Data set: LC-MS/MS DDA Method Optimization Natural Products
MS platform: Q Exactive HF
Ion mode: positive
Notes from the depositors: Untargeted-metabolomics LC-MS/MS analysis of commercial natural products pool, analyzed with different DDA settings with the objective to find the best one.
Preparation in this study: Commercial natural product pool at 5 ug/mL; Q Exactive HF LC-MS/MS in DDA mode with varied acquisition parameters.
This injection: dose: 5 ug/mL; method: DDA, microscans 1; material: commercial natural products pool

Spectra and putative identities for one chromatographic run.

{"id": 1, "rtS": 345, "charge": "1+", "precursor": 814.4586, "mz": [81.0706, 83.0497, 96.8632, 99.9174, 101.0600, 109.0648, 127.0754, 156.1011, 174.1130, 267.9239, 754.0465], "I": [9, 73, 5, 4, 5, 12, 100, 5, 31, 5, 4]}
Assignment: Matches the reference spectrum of midecamycin. Formula C41H67NO15, ion [M+H]+, structure CCC(=O)OC1CC(=O)OC(C)CC=CC=CC(O)C(C)CC(CC=O)C(OC2OC(C)C(OC3CC(C)(O)C(OC(=O)CC)C(C)O3)C(N(C)C)C2O)C1OC.
Fragment ions: 81.0706 C6H9+; 83.0497 C5H7O+; 109.0648 C7H9O+; 127.0754 C7H11O2+; 174.1130 C8H16NO3+

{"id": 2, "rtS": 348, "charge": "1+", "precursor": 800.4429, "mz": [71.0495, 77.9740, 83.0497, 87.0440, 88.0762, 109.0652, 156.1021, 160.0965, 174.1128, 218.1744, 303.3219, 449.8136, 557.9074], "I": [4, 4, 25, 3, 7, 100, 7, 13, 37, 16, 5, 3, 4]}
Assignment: Ion C40H66NO15+, likely [M+H]+ of C40H65NO15; structure open. Confidence 0.95.
Candidates for C40H65NO15 [M+H]+, with the chance of each: Leucomycin A6, CCC(=O)OC1C(C)OC(OC2C(C)OC(OC3C(CC=O)CC(C)C(O)C=CC=CCC(C)OC(=O)CC(OC(C)=O)C3OC)C(O)C2N(C)C)CC1(C)O: 48%; CCC(=O)OC1CC(=O)OC(C)CC=CC=CC(O)C(C)CC(CC=O)C(OC2OC(C)C(OC3CC(C)(O)C(OC(C)=O)C(C)O3)C(N(C)C)C2O)C1OC: 8%; CCC(=O)OC1(C)CC(OC2C(C)OC(OC3C(CC=O)CC(C)C(O)C=CC=CCC(C)OC(=O)CC(OC(C)=O)C3OC)C(O)C2N(C)C)OC(C)C1O: 3%; none of these: 41%
Fragment ions: 83.0497 C5H7O+; 88.0762 C4H10NO+; 109.0652 C7H9O+; 156.1021 C8H14NO2+; 160.0965 C7H14NO3+; 174.1128 C8H16NO3+; 218.1744 C11H24NO3+

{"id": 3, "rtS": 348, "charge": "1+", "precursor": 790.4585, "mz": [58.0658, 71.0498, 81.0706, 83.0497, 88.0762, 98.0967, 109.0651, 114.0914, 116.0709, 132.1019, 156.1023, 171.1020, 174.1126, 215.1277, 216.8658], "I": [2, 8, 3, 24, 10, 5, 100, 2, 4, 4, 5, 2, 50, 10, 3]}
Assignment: Composition C39H68NO15+; not identified further. Confidence 0.99.
Fragment ions: 71.0498 C4H7O+; 83.0497 C5H7O+; 88.0762 C4H10NO+; 98.0967 C6H12N+; 109.0651 C7H9O+; 116.0709 C5H10NO2+; 132.1019 C6H14NO2+; 156.1023 C8H14NO2+; 174.1126 C8H16NO3+; 215.1277 C11H19O4+

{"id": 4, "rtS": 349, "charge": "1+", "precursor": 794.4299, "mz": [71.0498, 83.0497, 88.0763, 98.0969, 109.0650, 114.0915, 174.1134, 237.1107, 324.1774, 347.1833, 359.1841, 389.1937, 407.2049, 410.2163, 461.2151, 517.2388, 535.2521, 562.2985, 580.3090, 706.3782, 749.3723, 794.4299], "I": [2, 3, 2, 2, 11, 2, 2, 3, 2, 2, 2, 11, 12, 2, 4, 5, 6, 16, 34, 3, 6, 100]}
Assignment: Ion C39H65NNaO14+, likely [M+Na]+ of C39H65NO14; structure open. Confidence 0.99.
Candidates for C39H65NO14 [M+Na]+, with the chance of each: Leucomycin A5, CCCC(=O)OC1C(C)OC(OC2C(C)OC(OC3C(CC=O)CC(C)C(O)C=CC=CCC(C)OC(=O)CC(O)C3OC)C(O)C2N(C)C)CC1(C)O: 47%; CCCC(=O)OC1(C)CC(OC2C(C)OC(OC3C(CC=O)CC(C)C(O)C=CC=CCC(C)OC(=O)CC(O)C3OC)C(O)C2N(C)C)OC(C)C1O: 3%; COC1C(O)CC(=O)OC(C)CC=CC=CC(O)C(C)CC(CC=O)C1OC1OC(C)C(OC2CC(C)(O)C(OC(=O)C(C)C)C(C)O2)C(N(C)C)C1O (in silico): 3%; none of these: 47%
Fragment ions: 71.0498 C4H7O+; 83.0497 C5H7O+; 88.0763 C4H10NO+; 98.0969 C6H12N+; 109.0650 C7H9O+; 114.0915 C6H12NO+; 174.1134 C8H16NO3+; 237.1107 C11H18NaO4+; 347.1833 C18H28NaO5+; 359.1841 C19H28NaO5+; 389.1937 C20H30NaO6+; 407.2049 C20H32NaO7+; 410.2163 C19H33NNaO7+; 461.2151 C23H34NaO8+; 535.2521 C26H40NaO10+; 562.2985 C28H45NNaO9+; 580.3090 C28H47NNaO10+; 706.3782 C35H57NNaO12+ (loss of C4H8O2); 749.3723 C37H58NaO14+ (loss of C2H7N); 794.4299 C39H65NNaO14+ precursor

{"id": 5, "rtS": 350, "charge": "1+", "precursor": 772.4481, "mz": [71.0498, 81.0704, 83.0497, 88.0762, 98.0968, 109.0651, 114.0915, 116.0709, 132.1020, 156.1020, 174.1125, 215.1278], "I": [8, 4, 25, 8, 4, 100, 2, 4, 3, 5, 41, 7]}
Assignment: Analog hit: Turimycin H-5 | COC1C(O)CC(=O)OC(C)CC=CC=CC(O)C(C)CC(CC=O)C1OC1OC(C)C(OC2CC(C)(O)C(OC(=O)CC(C)C)C(C)O2)C(N(C)C)C1O | [M+H]+ | delta -14.0157 | -CH2. Likely C39H65NO14, observed as [M+H]+. Suggests one CH2 fewer (demethylated form or lower homolog).
Fragment ions: 71.0498 C4H7O+; 81.0704 C6H9+; 83.0497 C5H7O+; 88.0762 C4H10NO+; 98.0968 C6H12N+; 109.0651 C7H9O+; 114.0915 C6H12NO+; 116.0709 C5H10NO2+; 132.1020 C6H14NO2+; 156.1020 C8H14NO2+; 174.1125 C8H16NO3+; 215.1278 C11H19O4+

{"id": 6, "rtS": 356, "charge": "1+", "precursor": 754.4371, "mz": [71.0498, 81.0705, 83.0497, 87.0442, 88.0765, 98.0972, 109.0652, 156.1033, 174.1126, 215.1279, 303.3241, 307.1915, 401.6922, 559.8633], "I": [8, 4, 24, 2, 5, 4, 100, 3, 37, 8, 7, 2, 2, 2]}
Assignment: Composition C39H64NO13+; not identified further. Confidence 0.98.
Fragment ions: 71.0498 C4H7O+; 81.0705 C6H9+; 83.0497 C5H7O+; 88.0765 C4H10NO+; 109.0652 C7H9O+; 174.1126 C8H16NO3+; 215.1279 C11H19O4+

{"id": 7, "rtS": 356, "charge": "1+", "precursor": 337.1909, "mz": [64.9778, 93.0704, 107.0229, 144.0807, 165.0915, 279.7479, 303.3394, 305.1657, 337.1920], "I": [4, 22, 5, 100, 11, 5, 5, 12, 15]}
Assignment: Composition C21H25N2O2+; not identified further. Likely class: Ibogan-type alkaloids. Confidence 1.00.
Fragment ions: 93.0704 C7H9+; 144.0807 C10H10N+; 165.0915 C10H13O2+; 305.1657 C20H21N2O+ (loss of CH4O); 337.1920 C21H25N2O2+ precursor

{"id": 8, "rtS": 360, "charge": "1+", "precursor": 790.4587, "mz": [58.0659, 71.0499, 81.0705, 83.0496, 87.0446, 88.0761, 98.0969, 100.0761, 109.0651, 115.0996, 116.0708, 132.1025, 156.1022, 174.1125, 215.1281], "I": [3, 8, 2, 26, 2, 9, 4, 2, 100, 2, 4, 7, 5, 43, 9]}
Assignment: Composition C39H68NO15+; not identified further. Confidence 0.99.
Fragment ions: 71.0499 C4H7O+; 83.0496 C5H7O+; 88.0761 C4H10NO+; 98.0969 C6H12N+; 109.0651 C7H9O+; 132.1025 C6H14NO2+; 156.1022 C8H14NO2+; 174.1125 C8H16NO3+; 215.1281 C11H19O4+

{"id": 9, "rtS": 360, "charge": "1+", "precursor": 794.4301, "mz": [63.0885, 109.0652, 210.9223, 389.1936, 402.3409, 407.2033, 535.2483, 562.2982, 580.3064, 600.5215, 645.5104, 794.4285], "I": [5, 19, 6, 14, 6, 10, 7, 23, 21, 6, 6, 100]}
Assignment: Ion C39H65NNaO14+, likely [M+Na]+ of C39H65NO14; structure open. Likely class: Organooxygen compounds. Confidence 0.96.
Candidates for C39H65NO14 [M+Na]+, with the chance of each: Leucomycin A5, CCCC(=O)OC1C(C)OC(OC2C(C)OC(OC3C(CC=O)CC(C)C(O)C=CC=CCC(C)OC(=O)CC(O)C3OC)C(O)C2N(C)C)CC1(C)O: 45%; CCC(=O)OC1C(C)OC(OC2C(C)OC(OC3C(CC=O)CC(C)C(O)C=CC=CCC(C)OC(=O)CC(O)C3OC)C(O)C2N(C)C)CC1(C)OC: 7%; COC1C(O)CC(=O)OC(C)CC=CC=CC(O)C(C)CC(CC=O)C1OC1OC(C)C(OC2CC(C)(O)C(OC(=O)C(C)C)C(C)O2)C(N(C)C)C1O (in silico): 5%; CCCC(=O)OC1(C)CC(OC2C(C)OC(OC3C(CC=O)CC(C)C(O)C=CC=CCC(C)OC(=O)CC(O)C3OC)C(O)C2N(C)C)OC(C)C1O: 3%; none of these: 40%
Fragment ions: 109.0652 C7H9O+; 389.1936 C20H30NaO6+; 562.2982 C28H45NNaO9+; 794.4285 C39H65NNaO14+ precursor

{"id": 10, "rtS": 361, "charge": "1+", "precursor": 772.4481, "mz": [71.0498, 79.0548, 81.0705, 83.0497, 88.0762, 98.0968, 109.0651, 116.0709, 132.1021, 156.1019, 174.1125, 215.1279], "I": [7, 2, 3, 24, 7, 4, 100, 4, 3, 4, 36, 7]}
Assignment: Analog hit: Turimycin H-5 | COC1C(O)CC(=O)OC(C)CC=CC=CC(O)C(C)CC(CC=O)C1OC1OC(C)C(OC2CC(C)(O)C(OC(=O)CC(C)C)C(C)O2)C(N(C)C)C1O | [M+H]+ | delta -14.0157 | -CH2. That gives C39H65NO14 ([M+H]+). Likely change: one CH2 fewer (demethylated form or lower homolog).
Fragment ions: 71.0498 C4H7O+; 79.0548 C6H7+; 81.0705 C6H9+; 83.0497 C5H7O+; 88.0762 C4H10NO+; 98.0968 C6H12N+; 109.0651 C7H9O+; 116.0709 C5H10NO2+; 132.1021 C6H14NO2+; 156.1019 C8H14NO2+; 174.1125 C8H16NO3+; 215.1279 C11H19O4+

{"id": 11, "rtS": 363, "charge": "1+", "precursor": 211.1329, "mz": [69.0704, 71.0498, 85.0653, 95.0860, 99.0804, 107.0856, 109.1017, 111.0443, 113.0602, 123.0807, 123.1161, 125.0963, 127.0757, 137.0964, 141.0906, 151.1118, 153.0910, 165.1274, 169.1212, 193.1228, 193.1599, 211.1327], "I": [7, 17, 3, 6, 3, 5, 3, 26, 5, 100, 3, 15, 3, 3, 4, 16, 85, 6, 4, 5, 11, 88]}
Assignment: Composition C12H19O3+; not identified further. Confidence 1.00.
Fragment ions: 69.0704 C5H9+; 71.0498 C4H7O+; 95.0860 C7H11+; 107.0856 C8H11+; 111.0443 C6H7O2+; 113.0602 C6H9O2+ (loss of C6H10O); 123.0807 C8H11O+ (loss of C4H8O2); 125.0963 C8H13O+ (loss of C4H6O2); 141.0906 C8H13O2+ (loss of C4H6O); 151.1118 C10H15O+ (loss of C2H4O2); 153.0910 C9H13O2+ (loss of C3H6O); 165.1274 C11H17O+ (loss of CH2O2); 193.1228 C12H17O2+ (loss of H2O); 211.1327 C12H19O3+ precursor

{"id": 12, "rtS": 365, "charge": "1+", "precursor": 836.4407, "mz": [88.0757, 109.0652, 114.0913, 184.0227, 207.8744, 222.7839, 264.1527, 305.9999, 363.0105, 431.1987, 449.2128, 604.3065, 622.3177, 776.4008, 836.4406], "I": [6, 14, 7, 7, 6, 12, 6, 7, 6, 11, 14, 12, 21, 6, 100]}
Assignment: Ion C41H67NNaO15+, likely [M+Na]+ of C41H67NO15; structure open. Confidence 1.00.
Candidates for C41H67NO15 [M+Na]+, with the chance of each: Leucomycin V, 3-acetate 4B-butanoate, CCCC(=O)OC1C(C)OC(OC2C(C)OC(OC3C(CC=O)CC(C)C(O)C=CC=CCC(C)OC(=O)CC(OC(C)=O)C3OC)C(O)C2N(C)C)CC1(C)O: 13%; CCCC(=O)OC1C(C)OC(OC2C(C)OC(OC3C(CC=O)CC(C)C(OC(C)=O)C=CC=CCC(C)OC(=O)CC(O)C3OC)C(O)C2N(C)C)CC1(C)O: 12%; CCC(=O)OC1C(C)OC(OC2C(C)OC(OC3C(CC=O)CC(C)C(O)C=CC=CCC(C)OC(=O)CC(OC(C)=O)C3OC)C(O)C2N(C)C)CC1(C)OC: 7%; COC1C(OC(C)=O)CC(=O)OC(C)CC=CC=CC(O)C(C)CC(CC=O)C1OC1OC(C)C(OC2CC(C)(O)C(OC(=O)C(C)C)C(C)O2)C(N(C)C)C1O (in silico): 7%; CCCC(=O)OC1(C)CC(OC2C(C)OC(OC3C(CC=O)CC(C)C(O)C=CC=CCC(C)OC(=O)CC(OC(C)=O)C3OC)C(O)C2N(C)C)OC(C)C1O: 7%; none of these: 54%
Fragment ions: 88.0757 C4H10NO+; 109.0652 C7H9O+; 114.0913 C6H12NO+; 184.0227 C5H7NNaO5+; 449.2128 C31H29O3+; 836.4406 C41H67NNaO15+ precursor

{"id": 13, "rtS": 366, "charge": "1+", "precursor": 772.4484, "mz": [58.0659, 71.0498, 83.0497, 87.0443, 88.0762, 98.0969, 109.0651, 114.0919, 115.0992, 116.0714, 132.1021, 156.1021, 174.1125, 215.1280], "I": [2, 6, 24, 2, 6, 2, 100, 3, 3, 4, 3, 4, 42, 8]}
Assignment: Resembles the [M+H]+ spectrum of Turimycin H-5 (COC1C(O)CC(=O)OC(C)CC=CC=CC(O)C(C)CC(CC=O)C1OC1OC(C)C(OC2CC(C)(O)C(OC(=O)CC(C)C)C(C)O2)C(N(C)C)C1O, m/z 786.4634); the precursor differs by -CH2. Formula C39H65NO14, [M+H]+. Probably one CH2 fewer (demethylated form or lower homolog); the site is not known.
Fragment ions: 58.0659 C3H8N+; 71.0498 C4H7O+; 83.0497 C5H7O+; 87.0443 C4H7O2+; 88.0762 C4H10NO+; 98.0969 C6H12N+; 109.0651 C7H9O+; 114.0919 C6H12NO+; 116.0714 C5H10NO2+; 132.1021 C6H14NO2+; 156.1021 C8H14NO2+; 174.1125 C8H16NO3+; 215.1280 C11H19O4+

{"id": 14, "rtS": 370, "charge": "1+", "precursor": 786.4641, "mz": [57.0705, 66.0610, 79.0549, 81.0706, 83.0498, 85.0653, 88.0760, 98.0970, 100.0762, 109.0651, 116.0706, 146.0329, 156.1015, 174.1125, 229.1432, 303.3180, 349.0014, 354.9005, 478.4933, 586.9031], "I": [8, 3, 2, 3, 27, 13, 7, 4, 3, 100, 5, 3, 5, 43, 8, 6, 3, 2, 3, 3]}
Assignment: [M+H]+ of Turimycin H-5 (C40H67NO14); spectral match. COC1C(O)CC(=O)OC(C)CC=CC=CC(O)C(C)CC(CC=O)C1OC1OC(C)C(OC2CC(C)(O)C(OC(=O)CC(C)C)C(C)O2)C(N(C)C)C1O.
Fragment ions: 57.0705 C4H9+; 79.0549 C6H7+; 81.0706 C6H9+; 83.0498 C5H7O+; 85.0653 C5H9O+; 88.0760 C4H10NO+; 98.0970 C6H12N+; 100.0762 C5H10NO+; 109.0651 C7H9O+; 116.0706 C5H10NO2+; 156.1015 C8H14NO2+; 174.1125 C8H16NO3+; 229.1432 C12H21O4+

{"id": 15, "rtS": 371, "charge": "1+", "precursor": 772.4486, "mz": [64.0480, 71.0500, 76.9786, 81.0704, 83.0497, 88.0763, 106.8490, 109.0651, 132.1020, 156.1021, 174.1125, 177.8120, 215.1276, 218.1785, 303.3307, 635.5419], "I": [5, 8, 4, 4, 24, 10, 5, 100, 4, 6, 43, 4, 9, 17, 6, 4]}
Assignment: Ion C39H66NO14+, likely [M+H]+ of C39H65NO14; structure open. Confidence 0.96.
Candidates for C39H65NO14 [M+H]+, with the chance of each: Leucomycin A5, CCCC(=O)OC1C(C)OC(OC2C(C)OC(OC3C(CC=O)CC(C)C(O)C=CC=CCC(C)OC(=O)CC(O)C3OC)C(O)C2N(C)C)CC1(C)O: 45%; COC1C(O)CC(=O)OC(C)CC=CC=CC(O)C(C)CC(CC=O)C1OC1OC(C)C(OC2CC(C)(O)C(OC(=O)C(C)C)C(C)O2)C(N(C)C)C1O (in silico): 4%; none of these: 51%
Fragment ions: 71.0500 C4H7O+; 81.0704 C6H9+; 83.0497 C5H7O+; 88.0763 C4H10NO+; 109.0651 C7H9O+; 132.1020 C6H14NO2+; 156.1021 C8H14NO2+; 174.1125 C8H16NO3+; 215.1276 C11H19O4+

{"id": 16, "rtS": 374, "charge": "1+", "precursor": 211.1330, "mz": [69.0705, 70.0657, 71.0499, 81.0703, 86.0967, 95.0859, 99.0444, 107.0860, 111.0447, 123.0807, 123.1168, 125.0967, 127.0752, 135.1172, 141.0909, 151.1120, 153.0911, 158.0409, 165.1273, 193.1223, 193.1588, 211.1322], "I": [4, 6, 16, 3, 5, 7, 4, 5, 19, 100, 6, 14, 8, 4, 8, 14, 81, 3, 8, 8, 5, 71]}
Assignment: Composition C12H19O3+; not identified further. Confidence 1.00.
Fragment ions: 71.0499 C4H7O+; 95.0859 C7H11+; 107.0860 C8H11+; 111.0447 C6H7O2+; 123.0807 C8H11O+ (loss of C4H8O2); 123.1168 C9H15+ (loss of C3H4O3); 125.0967 C8H13O+ (loss of C4H6O2); 127.0752 C7H11O2+ (loss of C5H8O); 141.0909 C8H13O2+ (loss of C4H6O); 151.1120 C10H15O+ (loss of C2H4O2); 153.0911 C9H13O2+ (loss of C3H6O); 165.1273 C11H17O+ (loss of CH2O2); 193.1223 C12H17O2+ (loss of H2O); 211.1322 C12H19O3+ precursor

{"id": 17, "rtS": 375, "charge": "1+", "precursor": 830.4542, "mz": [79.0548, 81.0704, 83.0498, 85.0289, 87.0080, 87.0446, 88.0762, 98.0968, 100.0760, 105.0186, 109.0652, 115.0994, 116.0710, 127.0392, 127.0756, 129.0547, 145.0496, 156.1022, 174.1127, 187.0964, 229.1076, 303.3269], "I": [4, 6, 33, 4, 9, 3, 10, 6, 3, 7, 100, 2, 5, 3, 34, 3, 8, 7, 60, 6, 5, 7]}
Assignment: Composition C41H68NO16+; not identified further. Confidence 1.00.
Fragment ions: 81.0704 C6H9+; 83.0498 C5H7O+; 87.0080 C3H3O3+; 88.0762 C4H10NO+; 98.0968 C6H12N+; 105.0186 C3H5O4+; 109.0652 C7H9O+; 116.0710 C5H10NO2+; 127.0756 C7H11O2+; 145.0496 C6H9O4+; 156.1022 C8H14NO2+; 174.1127 C8H16NO3+; 187.0964 C9H15O4+; 229.1076 C11H17O5+

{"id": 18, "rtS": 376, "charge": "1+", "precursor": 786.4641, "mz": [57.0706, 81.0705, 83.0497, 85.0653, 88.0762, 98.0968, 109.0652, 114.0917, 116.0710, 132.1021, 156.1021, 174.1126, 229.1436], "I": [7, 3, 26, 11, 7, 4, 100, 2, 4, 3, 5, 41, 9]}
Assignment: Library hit: Turimycin H-5; C40H67NO14; [M+H]+; O(C(=O)CC(C)C)C1C(C)OC(OC2C(C)OC(OC3C(CC=O)CC(C)C(O)C=CC=CCC(C)OC(=O)CC(O)C3OC)C(O)C2N(C)C)CC1(C)O.
Fragment ions: 57.0706 C4H9+; 81.0705 C6H9+; 83.0497 C5H7O+; 85.0653 C5H9O+; 88.0762 C4H10NO+; 98.0968 C6H12N+; 109.0652 C7H9O+; 114.0917 C6H12NO+; 116.0710 C5H10NO2+; 132.1021 C6H14NO2+; 156.1021 C8H14NO2+; 174.1126 C8H16NO3+; 229.1436 C12H21O4+

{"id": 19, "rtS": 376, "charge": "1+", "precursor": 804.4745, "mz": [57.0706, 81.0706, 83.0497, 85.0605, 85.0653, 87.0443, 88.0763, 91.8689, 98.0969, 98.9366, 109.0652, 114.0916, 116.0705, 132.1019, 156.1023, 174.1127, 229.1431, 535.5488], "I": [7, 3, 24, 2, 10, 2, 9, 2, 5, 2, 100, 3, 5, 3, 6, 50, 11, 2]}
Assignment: Composition C40H70NO15+; not identified further. Confidence 0.99.
Fragment ions: 57.0706 C4H9+; 83.0497 C5H7O+; 85.0653 C5H9O+; 88.0763 C4H10NO+; 98.0969 C6H12N+; 109.0652 C7H9O+; 116.0705 C5H10NO2+; 156.1023 C8H14NO2+; 174.1127 C8H16NO3+; 229.1431 C12H21O4+

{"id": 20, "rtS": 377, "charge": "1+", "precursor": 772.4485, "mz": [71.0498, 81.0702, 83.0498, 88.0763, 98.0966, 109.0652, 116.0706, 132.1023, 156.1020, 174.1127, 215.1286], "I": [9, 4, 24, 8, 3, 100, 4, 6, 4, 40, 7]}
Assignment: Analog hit: Turimycin H-5 | COC1C(O)CC(=O)OC(C)CC=CC=CC(O)C(C)CC(CC=O)C1OC1OC(C)C(OC2CC(C)(O)C(OC(=O)CC(C)C)C(C)O2)C(N(C)C)C1O | [M+H]+ | delta -14.0157 | -CH2. Formula C39H65NO14, [M+H]+. Likely change: one CH2 fewer (demethylated form or lower homolog).
Fragment ions: 71.0498 C4H7O+; 81.0702 C6H9+; 83.0498 C5H7O+; 88.0763 C4H10NO+; 98.0966 C6H12N+; 109.0652 C7H9O+; 116.0706 C5H10NO2+; 132.1023 C6H14NO2+; 156.1020 C8H14NO2+; 174.1127 C8H16NO3+; 215.1286 C11H19O4+
